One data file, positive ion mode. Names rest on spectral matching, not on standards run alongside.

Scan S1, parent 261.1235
- Large (over 15%): 120.0806 [C8H10N+] / 70.0649 [C4H8N+] / 86.0598 [C4H8NO+] / 136.0757 [C8H10NO+] / 68.0492 [C4H6N+] / 114.0549 [C5H8NO2+] / 107.0490 [C7H7O+]
- Small (up to 15%): 98.0598 [C5H8NO+] / 261.1250 [C14H17N2O3+ (precursor)] / 91.0540 [C7H7+] / 170.0686 / 170.0961 / 155.0817 / 233.1289
ID: Ion C14H17N2O3+, likely [M+H]+ of C14H16N2O3; structure open. Likely class: Carboxylic acids and derivatives. (p = 0.94). Retention 350 s.
Chance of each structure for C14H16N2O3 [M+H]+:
  cyclo(Phe-4-Hyp), O=C1C(Cc2ccccc2)N=C(O)C2CC(O)CN12, p=30%
  cyclo(tyrosyl-prolyl), O=C1NC(Cc2ccc(O)cc2)C(=O)N2CCCC12, p=27%
  cyclo(-L-Phe-D-6-Hyp), O=C1C(Cc2ccccc2)N=C(O)C2(O)CCCN12, p=9%
  O=C1NC(Cc2ccccc2)C(=O)N2CCC(O)C12, p=3%
  other, p=31%

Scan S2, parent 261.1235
- Large (over 15%): 120.0815 [C8H10N+] / 70.0654 [C4H8N+] / 86.0604 [C4H8NO+] / 136.0766 / 68.0497 [C4H6N+] / 114.0556 [C5H8NO2+] / 107.0498 [C7H7O+]
- Small (up to 15%): 98.0605 [C5H8NO+] / 261.1263 / 91.0549 [C7H7+] / 155.0825 / 170.0701 / 119.0501 / 187.1241
ID: Ion C14H17N2O3+, likely [M+H]+ of C14H16N2O3; structure open. (p = 0.94). Retention 344 s.
Chance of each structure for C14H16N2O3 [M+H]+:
  cyclo(Phe-4-Hyp), O=C1C(Cc2ccccc2)N=C(O)C2CC(O)CN12, p=30%
  cyclo(tyrosyl-prolyl), O=C1NC(Cc2ccc(O)cc2)C(=O)N2CCCC12, p=27%
  cyclo(-L-Phe-D-6-Hyp), O=C1C(Cc2ccccc2)N=C(O)C2(O)CCCN12, p=9%
  O=C1NC(Cc2ccccc2)C(=O)N2CCC(O)C12, p=3%
  other, p=31%

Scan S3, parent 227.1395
- Large (over 15%): 86.0962 [C5H12N+] / 86.0599 [C4H8NO+] / 68.0493 [C4H6N+] / 114.0549 [C5H8NO2+]
- Small (up to 15%): 227.1396 [C11H19N2O3+ (precursor)] / 121.0646 / 93.0697 [C7H9+] / 70.0650 [C4H8N+] / 153.1387 [C9H17N2+ (loss of C2H2O3)] / 95.0490 / 114.0911 [C6H12NO+] / 136.1120 [C9H14N+ (loss of C2H5NO3)] / 72.0442 [C3H6NO+] / 181.1336 [C10H17N2O+ (loss of CH2O2)]
ID: Formula C11H18N2O3, ion [M+H]+. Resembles cyclo(L-Leu-L-4-Hyp) (CC(C)CC1NC(=O)C2CC(O)CN2C1=O) but not peak for peak; possibly an isomer. Retention 344 s.

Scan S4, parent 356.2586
- Large (over 15%): 221.1535 [C14H21O2+] / 91.0540 [C7H7+] / 356.2579 [C23H34NO2+ (precursor)]
- Small (up to 15%): 135.0806 [C9H11O+] / 264.1967 / 107.0853 [C8H11+] / 203.1431 [C14H19O+] / 221.1285 / 251.2180 / 123.0811 / 224.7619
ID: Composition C23H34NO2+; not identified further. (p = 1.00). Retention 347 s.

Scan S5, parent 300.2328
- Large (over 15%): 91.0541 [C7H7+] / 58.0650 [C3H8N+] / 300.2331 [C20H30NO+ (precursor)] / 208.1700 [C13H22NO+ (loss of C7H8)]
- Small (up to 15%): 165.1272 [C11H17O+] / 147.1172 / 262.8407
ID: Tentative composition C20H30NO+. (p = 0.79). Retention 343 s.

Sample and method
Organism: Escherichia coli
Instrument: Orbitrap ID-X
Study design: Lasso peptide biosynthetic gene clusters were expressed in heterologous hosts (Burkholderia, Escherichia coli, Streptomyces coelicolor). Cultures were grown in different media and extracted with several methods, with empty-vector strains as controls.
Sample: method: Orbitrap ID-X LC-MS/MS; extract: butanol
Dataset: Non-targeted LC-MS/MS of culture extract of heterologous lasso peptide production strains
